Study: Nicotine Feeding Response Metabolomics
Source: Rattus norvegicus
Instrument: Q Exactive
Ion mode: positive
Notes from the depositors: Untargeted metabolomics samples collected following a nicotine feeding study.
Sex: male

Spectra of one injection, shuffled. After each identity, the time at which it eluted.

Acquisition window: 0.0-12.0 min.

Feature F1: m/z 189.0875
**dominant [> 30 %]** 102.0551 [C4H8NO2+ (C3H5NO2 lost)]
**intermediate [10–30 %]** 189.0874 [C7H13N2O4+ (precursor)] 56.0500 [C3H6N+]
**minor [≤ 10 %]** 58.0656 [C3H8N+] 130.0867 [C6H12NO2+ (CHNO2 lost)] 60.0449 [C2H6NO+] 143.0818 [C6H11N2O2+ (CH2O2 lost)] 74.0240 [C2H4NO2+] 172.0970 103.0585 70.0655 [C4H8N+]
Feature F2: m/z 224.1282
**dominant [> 30 %]** 224.1284 [C12H18NO3+ (precursor)] 165.0550 [C9H9O3+ (C3H9N lost)] 93.0700 [C7H9+]
**intermediate [10–30 %]** 121.0651 [C8H9O+] 58.0657 [C3H8N+] 79.0545 [C6H7+] 60.0813 [C3H10N+]
**minor [≤ 10 %]** 200.9728 177.9569 155.9750 119.0495 [C8H7O+] 91.0543 [C7H7+] 156.9828 166.0582 159.9463 220.1204 94.0733 179.1266 137.9646 122.0683 182.9614 59.0690
Feature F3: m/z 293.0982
**dominant [> 30 %]** 160.0606 [C6H10NO4+] 132.0659 [C5H10NO3+]
**intermediate [10–30 %]** 293.0981 [C10H17N2O8+ (precursor)]
**minor [≤ 10 %]** 161.0639 114.0552 [C5H8NO2+] 88.0394 [C3H6NO2+] 86.0602 [C4H8NO+]
Feature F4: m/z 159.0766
**dominant [> 30 %]** 129.0662 [C5H9N2O2+ (CH2O lost)] 159.0767 [C6H11N2O3+ (precursor)] 132.0659 [C5H10NO3+ (HCN lost)] 102.0551 [C4H8NO2+ (C2H3NO lost)]
**intermediate [10–30 %]** 130.0503 [C5H8NO3+ (CH3N lost)] 86.0602 [C4H8NO+ (C2H3NO2 lost)] 114.0552 [C5H8NO2+ (CH3NO lost)] 88.0394 [C3H6NO2+ (C3H5NO lost)] 74.0604 [C3H8NO+ (C3H3NO2 lost)] 56.0500 [C3H6N+] 131.0819 [C5H11N2O2+ (CO lost)]
**minor [≤ 10 %]** 60.0449 [C2H6NO+ (C4H5NO2 lost)] 113.9640 130.0696 72.0447 [C3H6NO+ (C3H5NO2 lost)] 85.0762 [C4H9N2+ (C2H2O3 lost)] 131.9745
Feature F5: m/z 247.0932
**dominant [> 30 %]** 160.0607 [C6H10NO4+ (C3H5NO2 lost)] 132.0660 [C5H10NO3+]
**intermediate [10–30 %]** 114.0553 [C5H8NO2+] 102.0551 [C4H8NO2+] 247.0929 [C9H15N2O6+ (precursor)]
**minor [≤ 10 %]** 86.0602 [C4H8NO+] 116.0708 [C5H10NO2+] 188.0798 88.0395 [C3H6NO2+] 161.0641 133.0694 74.0604 [C3H8NO+]
Feature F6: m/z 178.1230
**dominant [> 30 %]** 114.0917 [C6H12NO+ (C5H4 lost)] 178.1231 [C11H16NO+ (precursor)] 102.0552
**intermediate [10–30 %]** 119.0495 [C8H7O+ (C3H9N lost)] 88.0217 58.0657 [C3H8N+] 103.0586 91.0543 [C7H7+ (C4H9NO lost)] 87.0442
**minor [≤ 10 %]** 172.9522 121.0650 [C8H9O+ (C3H7N lost)] 115.0951 85.0286 132.0811 [C9H10N+ (C2H6O lost)] 56.0499 [C3H6N+] 122.0639 155.9751 94.9496 137.9645 60.0450 [C2H6NO+] 146.9333
Feature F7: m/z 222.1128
**dominant [> 30 %]** 222.1127 [C12H16NO3+ (precursor)] 58.0656 [C3H8N+] 119.0495 [C8H7O+] 178.1231 [C11H16NO+ (CO2 lost)]
**intermediate [10–30 %]** 165.0549 [C9H9O3+ (C3H7N lost)] 93.0701 [C7H9+] 163.0391 [C9H7O3+ (C3H9N lost)] 91.0544 [C7H7+] 200.9728 135.0444 [C8H7O2+ (C4H9NO lost)] 155.9750
**minor [≤ 10 %]** 121.0651 [C8H9O+] 177.9568 60.0812 [C3H10N+] 179.1264 156.9825 79.0544 [C6H7+] 120.0528 137.9650 61.0401 59.0735 174.9929
Feature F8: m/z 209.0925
**dominant [> 30 %]** 94.0653 [C6H8N+] 192.0660 [C10H10NO3+ (NH3 lost)] 146.0604 [C9H8NO+ (CH5NO2 lost)] 136.0762 [C8H10NO+ (C2H3NO2 lost)] 174.0554 [C10H8NO2+ (H2O + NH3 lost)] 150.0552 [C8H8NO2+ (C2H5NO lost)]
**intermediate [10–30 %]** 120.0447 [C7H6NO+ (C3H7NO2 lost)] 74.0240 [C2H4NO2+] 118.0654 [C8H8N+ (C2H5NO3 lost)] 99.0078 [C4H3O3+]
**minor [≤ 10 %]** 163.0867 [C9H11N2O+ (CH2O2 lost)] 164.0707 [C9H10NO2+ (CH3NO lost)] 193.0695 95.0686 147.0637 132.0448 [C8H6NO+ (C2H7NO2 lost)] 175.0586 209.0927 [C10H13N2O3+ (precursor)]
Feature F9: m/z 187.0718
**dominant [> 30 %]** 187.0718 [C7H11N2O4+ (precursor)] 102.0551 [C4H8NO2+ (C3H3NO2 lost)]
**intermediate [10–30 %]** 56.0500 [C3H6N+]
**minor [≤ 10 %]** 58.0656 [C3H8N+] 143.0819 [C6H11N2O2+ (CO2 lost)] 70.0655 [C4H8N+]
Feature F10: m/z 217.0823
**dominant [> 30 %]** 130.0504 [C5H8NO3+ (C3H5NO2 lost)]
**intermediate [10–30 %]** 143.0819 [C6H11N2O2+ (C2H2O3 lost)] 102.0552 [C4H8NO2+]
**minor [≤ 10 %]** 189.0876 [C7H13N2O4+ (CO lost)] 56.0501 [C3H6N+] 131.0538
Feature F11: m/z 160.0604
**dominant [> 30 %]** 132.0659 [C5H10NO3+ (CO lost)] 129.0662 86.0602 [C4H8NO+ (C2H2O3 lost)] 113.9640 114.0553 [C5H8NO2+ (CH2O2 lost)]
**intermediate [10–30 %]** 88.0394 [C3H6NO2+ (C3H4O2 lost)] 102.0551 [C4H8NO2+ (C2H2O2 lost)] 160.0607 [C6H10NO4+ (precursor)] 130.0503 [C5H8NO3+ (CH2O lost)] 74.0604 [C3H8NO+ (C3H2O3 lost)] 56.0500 [C3H6N+] 131.9747 60.0449 [C2H6NO+]
**minor [≤ 10 %]** 90.9478 131.0821 138.0347 84.9599 133.0694 130.0698 72.0447 [C3H6NO+ (C3H4O3 lost)] 72.0811 [C4H10N+ (C2O4 lost)] 72.9375
Feature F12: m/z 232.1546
**dominant [> 30 %]** 85.0286 [C4H5O2+] 232.1546 [C11H22NO4+ (precursor)]
**intermediate [10–30 %]** 173.0812 [C8H13O4+ (C3H9N lost)] 60.0812 [C3H10N+]
**minor [≤ 10 %]** 86.0319

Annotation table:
F1 (189.0875): Composition C7H13N2O4+; not identified further. Likely class: Carboxylic acids and derivatives. May be an in-source fragment. (p = 1.00). Retention time: 1.2 min.
F2 (224.1282): Composition C12H18NO3+; not identified further. (p = 1.00). Retention time: 1.6 min.
F3 (293.0982): C10H16N2O8, seen as [M+H]+. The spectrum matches EDTA, C(=O)(O)CN(CCN(CC(=O)O)CC(=O)O)CC(=O)O (MSI level 2). Class: Organic acids and derivatives / Carboxylic acids and derivatives. Retention time: 1.2 min.
F4 (159.0766): Composition C6H11N2O3+; not identified further. Likely class: Carboxylic acids and derivatives. (p = 0.97). Retention time: 1.4 min.
Candidates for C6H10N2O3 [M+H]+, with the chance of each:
  0.20 2-[cyanomethyl(2-hydroxyethyl)amino]acetic acid, N#CCN(CCO)CC(=O)O
  0.80 none of these
F5 (247.0932): Composition C9H15N2O6+; not identified further. Likely class: Carboxylic acids and derivatives. (p = 1.00). Retention time: 1.4 min.
Candidates, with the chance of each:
  0.17 O=C(O)CN(CO)CCN(CC(=O)O)CC(=O)O as [M+H-H2O]+
  0.06 C=[N+](CCN(CC(=O)O)CC(=O)O)CC(=O)O as [M]+
  0.77 none of these
F6 (178.1230): Composition C11H16NO+; not identified further. (p = 0.99). Retention time: 1.2 min.
F7 (222.1128): Composition C12H16NO3+; not identified further. Retention time: 1.2 min.
F8 (209.0925): [M+H]+ of Kynurenine (C10H12N2O3); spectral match. Nc1ccccc1C(=O)CC(N)C(=O)O. (Organic oxygen compounds / Organooxygen compounds). Retention time: 1.5 min.
F9 (187.0718): Tentative composition C7H11N2O4+. Retention time: 2.0 min.
Candidates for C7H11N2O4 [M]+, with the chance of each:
  0.11 O=C(O)C[N+]1(CC(=O)O)C=NCC1
  0.89 none of these
F10 (217.0823): Composition C8H13N2O5+; not identified further. (p = 0.98). Retention time: 2.0 min.
F11 (160.0604): Composition C6H10NO4+; not identified further. May be an in-source fragment. Retention time: 1.3 min.
F12 (232.1546): [M+H]+ of CAR 4:0, C11H21NO4; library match, given at the level the spectrum supports. Retention time: 2.1 min.
